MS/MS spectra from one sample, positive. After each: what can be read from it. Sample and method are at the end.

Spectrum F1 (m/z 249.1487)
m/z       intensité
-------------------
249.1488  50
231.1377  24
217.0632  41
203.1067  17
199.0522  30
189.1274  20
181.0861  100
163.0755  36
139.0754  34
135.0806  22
Fragment formulas: 231.1377 C15H19O2+, 181.0861 C10H13O3+, 163.0755 C10H11O2+, 139.0754 C8H11O2+. The ion is C15H21O3+. (p = 1.00). Retention 6.8 min.

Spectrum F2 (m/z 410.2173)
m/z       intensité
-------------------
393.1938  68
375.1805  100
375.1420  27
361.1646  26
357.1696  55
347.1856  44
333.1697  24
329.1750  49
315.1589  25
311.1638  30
Main product ions: 375.1805 C21H27O6+, 357.1696 C21H25O5+. Ion C21H32NO7+, likely [M+NH4]+ of C21H28O7; structure open. (p = 0.98). Retention 7.0 min.

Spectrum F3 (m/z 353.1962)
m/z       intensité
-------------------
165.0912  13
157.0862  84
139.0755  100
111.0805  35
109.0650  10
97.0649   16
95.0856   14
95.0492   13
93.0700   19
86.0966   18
Fragments: 157.0862 C8H13O3+, 139.0755 C8H11O2+. Formula only (level 4): C19H28O6, [M+H]+. Retention 6.8 min.

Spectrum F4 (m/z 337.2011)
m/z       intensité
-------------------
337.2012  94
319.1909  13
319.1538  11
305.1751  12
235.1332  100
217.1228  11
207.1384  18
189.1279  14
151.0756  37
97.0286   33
Main product ions: 319.1909 C19H27O4+, 235.1332 C14H19O3+, 207.1384 C13H19O2+, 189.1279 C13H17O+, 151.0756 C9H11O2+, 97.0286 C5H5O2+. The ion is C19H29O5+. (p = 1.00). Retention 7.2 min.

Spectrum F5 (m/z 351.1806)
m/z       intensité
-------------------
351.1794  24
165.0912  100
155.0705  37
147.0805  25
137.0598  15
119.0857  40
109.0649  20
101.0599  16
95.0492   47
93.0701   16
Fragment formulas: 165.0912 C10H13O2+, 155.0705 C8H11O3+, 147.0805 C10H11O+, 119.0857 C9H11+, 109.0649 C7H9O+, 95.0492 C6H7O+. Ion C19H27O6+, likely [M+H]+ of C19H26O6; structure open. (p = 0.76). Retention 7.0 min.

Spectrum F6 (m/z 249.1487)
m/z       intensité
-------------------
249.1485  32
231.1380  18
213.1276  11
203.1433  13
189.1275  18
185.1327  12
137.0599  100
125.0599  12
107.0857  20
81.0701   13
The ion is C15H21O3+. (p = 1.00). Retention 7.3 min.

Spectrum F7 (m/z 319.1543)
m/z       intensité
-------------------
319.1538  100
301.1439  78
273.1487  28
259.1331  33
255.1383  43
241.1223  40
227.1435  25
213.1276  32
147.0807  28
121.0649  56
Peaks explained: 301.1439 C18H21O4+, 255.1383 C17H19O2+, 241.1223 C16H17O2+, 121.0649 C8H9O+. The ion is C18H23O5+. Possibly formed in the source. (p = 1.00). Retention 6.9 min.

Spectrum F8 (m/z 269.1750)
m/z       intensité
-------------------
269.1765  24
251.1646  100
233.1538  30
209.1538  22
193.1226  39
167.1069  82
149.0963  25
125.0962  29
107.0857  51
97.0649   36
Assigned ions: 251.1646 C15H23O3+, 167.1069 C10H15O2+, 107.0857 C8H11+. The ion is C15H25O4+. (p = 1.00). Retention 7.0 min.

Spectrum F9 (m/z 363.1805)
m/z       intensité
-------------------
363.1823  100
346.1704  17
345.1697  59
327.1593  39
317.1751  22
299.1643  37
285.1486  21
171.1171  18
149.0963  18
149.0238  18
Fragments: 345.1697 C20H25O5+, 327.1593 C20H23O4+, 299.1643 C19H23O3+. The ion is C20H27O6+. (p = 1.00). Retention 6.8 min.

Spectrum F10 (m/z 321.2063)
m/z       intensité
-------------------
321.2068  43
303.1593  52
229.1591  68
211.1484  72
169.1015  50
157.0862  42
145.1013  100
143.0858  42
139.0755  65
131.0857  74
Fragment formulas: 229.1591 C16H21O+, 211.1484 C16H19+, 169.1015 C13H13+, 143.0858 C11H11+, 139.0755 C8H11O2+, 131.0857 C10H11+. The ion is C19H29O4+. (p = 1.00). Retention 7.2 min.

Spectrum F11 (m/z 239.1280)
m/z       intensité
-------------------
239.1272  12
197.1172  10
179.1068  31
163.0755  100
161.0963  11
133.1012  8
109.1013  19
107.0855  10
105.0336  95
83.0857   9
Ion C13H19O4+, likely [M+H]+ of C13H18O4; structure open. Likely class: Benzene and substituted derivatives. (p = 0.99). Retention 7.4 min.

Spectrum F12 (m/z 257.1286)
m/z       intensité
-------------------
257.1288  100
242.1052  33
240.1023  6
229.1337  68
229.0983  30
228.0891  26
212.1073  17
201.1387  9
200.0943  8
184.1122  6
Main product ions: 229.1337 C14H17N2O+, 229.0983 C13H13N2O2+. The ion is C15H17N2O2+. (p = 1.00). Retention 7.1 min.

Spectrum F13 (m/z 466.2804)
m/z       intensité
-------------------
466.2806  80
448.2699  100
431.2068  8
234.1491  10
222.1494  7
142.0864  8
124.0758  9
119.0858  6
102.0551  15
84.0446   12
Assigned ions: 448.2699 C25H38NO6+, 102.0551 C4H8NO2+. The ion is C25H40NO7+. (p = 1.00). Retention 7.3 min.

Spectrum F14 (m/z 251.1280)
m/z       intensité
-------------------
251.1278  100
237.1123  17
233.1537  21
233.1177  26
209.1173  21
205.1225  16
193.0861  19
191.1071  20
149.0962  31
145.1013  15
Main product ions: 233.1177 C14H17O3+, 209.1173 C12H17O3+, 149.0962 C10H13O+. The ion is C14H19O4+. (p = 1.00). Retention 6.9 min.

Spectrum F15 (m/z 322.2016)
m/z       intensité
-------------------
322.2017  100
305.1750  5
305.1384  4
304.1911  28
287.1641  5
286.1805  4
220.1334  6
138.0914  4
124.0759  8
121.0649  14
Assigned ions: 304.1911 C18H26NO3+, 124.0759 C7H10NO+, 121.0649 C8H9O+. The ion is C18H28NO4+. (p = 1.00). Retention 6.9 min.

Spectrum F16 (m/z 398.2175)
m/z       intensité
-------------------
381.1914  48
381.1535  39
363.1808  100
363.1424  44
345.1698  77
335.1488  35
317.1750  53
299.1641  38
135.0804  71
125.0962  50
Main product ions: 363.1808 C20H27O6+, 345.1698 C20H25O5+, 135.0804 C9H11O+. Ion C20H32NO7+, likely [M+NH4]+ of C20H28O7; structure open. (p = 0.97). Retention 6.7 min.

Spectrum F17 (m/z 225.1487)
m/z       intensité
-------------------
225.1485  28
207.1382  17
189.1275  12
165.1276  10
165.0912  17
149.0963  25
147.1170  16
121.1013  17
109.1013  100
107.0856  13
Fragments: 207.1382 C13H19O2+, 165.0912 C10H13O2+, 149.0963 C10H13O+, 109.1013 C8H13+. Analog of 7-methylidene-10-oxo-4-propan-2-ylundec-5-enoic acid (C=C(C=CC(CCC(=O)O)C(C)C)CCC(C)=O); mass difference -28.0313, -C2H4. That gives C13H20O3 ([M+H]+). Treat the relationship as a lead only. Retention 7.0 min.

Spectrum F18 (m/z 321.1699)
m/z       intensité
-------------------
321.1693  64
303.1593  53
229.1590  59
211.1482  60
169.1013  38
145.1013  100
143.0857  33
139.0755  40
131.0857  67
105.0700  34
Main product ions: 303.1593 C18H23O4+, 229.1590 C16H21O+, 211.1482 C16H19+, 169.1013 C13H13+, 139.0755 C8H11O2+, 131.0857 C10H11+. The ion is C18H25O5+. (p = 0.99). Retention 7.1 min.

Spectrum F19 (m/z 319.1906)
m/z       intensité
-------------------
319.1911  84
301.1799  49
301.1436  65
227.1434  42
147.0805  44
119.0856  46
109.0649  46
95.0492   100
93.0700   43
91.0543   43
Fragment formulas: 301.1799 C19H25O3+, 95.0492 C6H7O+. The ion is C19H27O4+. (p = 0.99). Retention 7.3 min.

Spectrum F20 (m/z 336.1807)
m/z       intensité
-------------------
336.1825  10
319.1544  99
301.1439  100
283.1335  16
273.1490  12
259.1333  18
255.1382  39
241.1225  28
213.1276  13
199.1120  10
Assigned ions: 319.1544 C18H23O5+, 301.1439 C18H21O4+, 255.1382 C17H19O2+. Ion C18H26NO5+, likely [M+NH4]+ of C18H22O5; structure open. (p = 0.99). Retention 6.9 min.

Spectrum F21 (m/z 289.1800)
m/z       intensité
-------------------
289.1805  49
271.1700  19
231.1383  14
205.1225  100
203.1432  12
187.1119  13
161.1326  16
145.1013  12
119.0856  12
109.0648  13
Assigned ions: 271.1700 C18H23O2+, 231.1383 C15H19O2+, 205.1225 C13H17O2+, 187.1119 C13H15O+, 161.1326 C12H17+, 109.0648 C7H9O+. The ion is C18H25O3+. (p = 1.00). Retention 6.9 min.

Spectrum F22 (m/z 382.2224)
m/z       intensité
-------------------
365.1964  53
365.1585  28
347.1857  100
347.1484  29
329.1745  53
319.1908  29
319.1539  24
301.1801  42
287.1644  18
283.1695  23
Main product ions: 365.1964 C20H29O6+, 347.1857 C20H27O5+, 329.1745 C20H25O4+. Ion C20H32NO6+, likely [M+NH4]+ of C20H28O6; structure open. (p = 0.98). Retention 7.4 min.

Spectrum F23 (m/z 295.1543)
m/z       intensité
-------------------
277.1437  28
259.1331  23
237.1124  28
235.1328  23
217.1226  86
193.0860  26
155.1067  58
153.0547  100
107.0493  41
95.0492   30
Fragments: 217.1226 C14H17O2+, 155.1067 C9H15O2+, 153.0547 C8H9O3+. The ion is C16H23O5+. (p = 1.00). Retention 7.4 min.

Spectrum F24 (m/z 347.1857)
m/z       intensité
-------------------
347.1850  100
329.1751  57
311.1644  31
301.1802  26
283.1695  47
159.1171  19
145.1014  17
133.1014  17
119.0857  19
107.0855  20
Assigned ions: 329.1751 C20H25O4+, 311.1644 C20H23O3+, 283.1695 C19H23O2+. The ion is C20H27O5+. (p = 1.00) Co-elutes with F22, which gives this ion as a fragment: possibly formed in the source. Retention 7.4 min.

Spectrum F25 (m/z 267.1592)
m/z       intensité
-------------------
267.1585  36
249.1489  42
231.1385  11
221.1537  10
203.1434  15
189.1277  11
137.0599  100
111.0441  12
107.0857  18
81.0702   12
Assigned ions: 249.1489 C15H21O3+, 203.1434 C14H19O+, 137.0599 C8H9O2+, 111.0441 C6H7O2+, 107.0857 C8H11+, 81.0702 C6H9+. The ion is C15H23O4+. (p = 1.00). Retention 7.2 min.

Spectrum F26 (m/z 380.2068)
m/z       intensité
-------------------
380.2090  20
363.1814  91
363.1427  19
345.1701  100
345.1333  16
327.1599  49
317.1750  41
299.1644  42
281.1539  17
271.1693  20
Fragments: 363.1814 C20H27O6+, 345.1701 C20H25O5+, 327.1599 C20H23O4+, 317.1750 C19H25O4+, 299.1644 C19H23O3+, 271.1693 C18H23O2+. Ion C20H30NO6+, likely [M+NH4]+ of C20H26O6; structure open. (p = 0.98). Retention 6.9 min.

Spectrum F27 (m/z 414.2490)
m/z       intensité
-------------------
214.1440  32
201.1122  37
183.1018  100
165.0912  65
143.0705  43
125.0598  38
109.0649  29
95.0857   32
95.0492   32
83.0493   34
Fragment formulas: 183.1018 C10H15O3+, 165.0912 C10H13O2+. The ion is C21H36NO7+. (p = 1.00). Retention 6.8 min.

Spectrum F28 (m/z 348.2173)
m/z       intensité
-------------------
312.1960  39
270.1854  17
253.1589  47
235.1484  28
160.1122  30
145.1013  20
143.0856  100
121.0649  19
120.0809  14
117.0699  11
Peaks explained: 253.1589 C18H21O+, 143.0856 C11H11+. The ion is C20H30NO4+. (p = 1.00). Retention 7.0 min.

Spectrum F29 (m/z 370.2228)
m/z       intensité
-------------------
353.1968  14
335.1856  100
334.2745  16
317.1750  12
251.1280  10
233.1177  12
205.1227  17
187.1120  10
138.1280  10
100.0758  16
Assigned ions: 353.1968 C19H29O6+, 335.1856 C19H27O5+, 317.1750 C19H25O4+, 205.1227 C13H17O2+. Ion C19H32NO6+, likely [M+NH4]+ of C19H28O6; structure open. (p = 0.95). Retention 7.3 min.

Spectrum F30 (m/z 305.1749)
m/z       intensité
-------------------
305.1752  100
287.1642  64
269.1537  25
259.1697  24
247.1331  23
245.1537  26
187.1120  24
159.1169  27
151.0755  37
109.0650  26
Fragment formulas: 287.1642 C18H23O3+, 269.1537 C18H21O2+, 245.1537 C16H21O2+, 159.1169 C12H15+, 151.0755 C9H11O2+, 109.0650 C7H9O+. The ion is C18H25O4+. (p = 1.00). Retention 6.8 min.

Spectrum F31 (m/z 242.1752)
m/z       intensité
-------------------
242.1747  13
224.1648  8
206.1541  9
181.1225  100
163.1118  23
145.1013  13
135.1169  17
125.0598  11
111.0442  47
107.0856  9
Assigned ions: 181.1225 C11H17O2+, 163.1118 C11H15O+, 111.0442 C6H7O2+. The ion is C13H24NO3+. (p = 1.00). Retention 6.7 min.

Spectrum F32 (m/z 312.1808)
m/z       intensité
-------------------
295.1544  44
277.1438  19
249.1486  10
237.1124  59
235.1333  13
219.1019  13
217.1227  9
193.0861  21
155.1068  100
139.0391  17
Main product ions: 295.1544 C16H23O5+, 277.1438 C16H21O4+, 237.1124 C13H17O4+, 193.0861 C11H13O3+, 155.1068 C9H15O2+, 139.0391 C7H7O3+. Ion C16H26NO5+, likely [M+NH4]+ of C16H22O5; structure open. (p = 0.99). Retention 7.4 min.

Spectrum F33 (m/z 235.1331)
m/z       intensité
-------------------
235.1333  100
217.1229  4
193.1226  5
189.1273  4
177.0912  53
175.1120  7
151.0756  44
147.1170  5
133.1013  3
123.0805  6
Peaks explained: 177.0912 C11H13O2+, 175.1120 C12H15O+, 151.0756 C9H11O2+. The ion is C14H19O3+. (p = 1.00). Retention 7.1 min.

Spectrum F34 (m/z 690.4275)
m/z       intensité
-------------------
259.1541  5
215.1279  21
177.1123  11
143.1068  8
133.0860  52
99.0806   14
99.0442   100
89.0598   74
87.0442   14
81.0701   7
Assigned ions: 215.1279 C11H19O4+, 99.0442 C5H7O2+, 89.0598 C4H9O2+. Ion C31H64NO15+, likely [M+NH4]+ of C31H60O15; structure open. (p = 0.97). Retention 6.7 min.
Structure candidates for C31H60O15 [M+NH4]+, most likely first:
C#CCOCCOCCOCCOCCOCCOCCOCCOCCOCCOCCOCCOCCOCCOCCO, p=0.19
C=CC(=O)OCCOCCOCCOCCOCCOCCOCCOCCOCCOCCOCCOCCOCCOCC, p=0.06
not listed, p=0.75

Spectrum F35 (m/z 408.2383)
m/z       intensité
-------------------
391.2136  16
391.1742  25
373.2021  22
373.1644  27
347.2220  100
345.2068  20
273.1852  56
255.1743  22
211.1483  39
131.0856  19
Assigned ions: 347.2220 C21H31O4+, 273.1852 C18H25O2+. Ion C22H34NO6+, likely [M+NH4]+ of C22H30O6; structure open. (p = 0.98). Retention 7.2 min.

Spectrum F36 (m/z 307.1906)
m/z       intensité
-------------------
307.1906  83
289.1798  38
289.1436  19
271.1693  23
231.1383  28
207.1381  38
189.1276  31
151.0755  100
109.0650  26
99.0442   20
Peaks explained: 289.1798 C18H25O3+, 207.1381 C13H19O2+, 189.1276 C13H17O+, 151.0755 C9H11O2+. The ion is C18H27O4+. (p = 1.00). Retention 7.1 min.

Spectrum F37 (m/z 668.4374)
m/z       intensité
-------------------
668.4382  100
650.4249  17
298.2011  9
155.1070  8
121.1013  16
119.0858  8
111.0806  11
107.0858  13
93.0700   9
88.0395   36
Main product ions: 107.0858 C8H11+, 88.0395 C3H6NO2+. The ion is C36H62NO10+. (p = 0.99). Retention 7.2 min.

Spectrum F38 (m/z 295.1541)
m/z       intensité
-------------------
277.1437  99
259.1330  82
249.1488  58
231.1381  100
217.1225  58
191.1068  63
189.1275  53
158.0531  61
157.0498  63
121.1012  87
Main product ions: 277.1437 C16H21O4+, 259.1330 C16H19O3+, 249.1488 C15H21O3+, 231.1381 C15H19O2+, 191.1068 C12H15O2+, 157.0498 C7H9O4+. Ion C16H23O5+, likely [M+H]+ of C16H22O5; structure open. (p = 0.94). Retention 6.8 min.

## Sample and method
Source given for the study: Ocean Environmental Samples
Mass spectrometer: Q Exactive
Setting: ocean, CCE P2107 cruise
Method: Q Exactive
Title: 220420 CCEP2107JA EnvMetabOrbi
Repository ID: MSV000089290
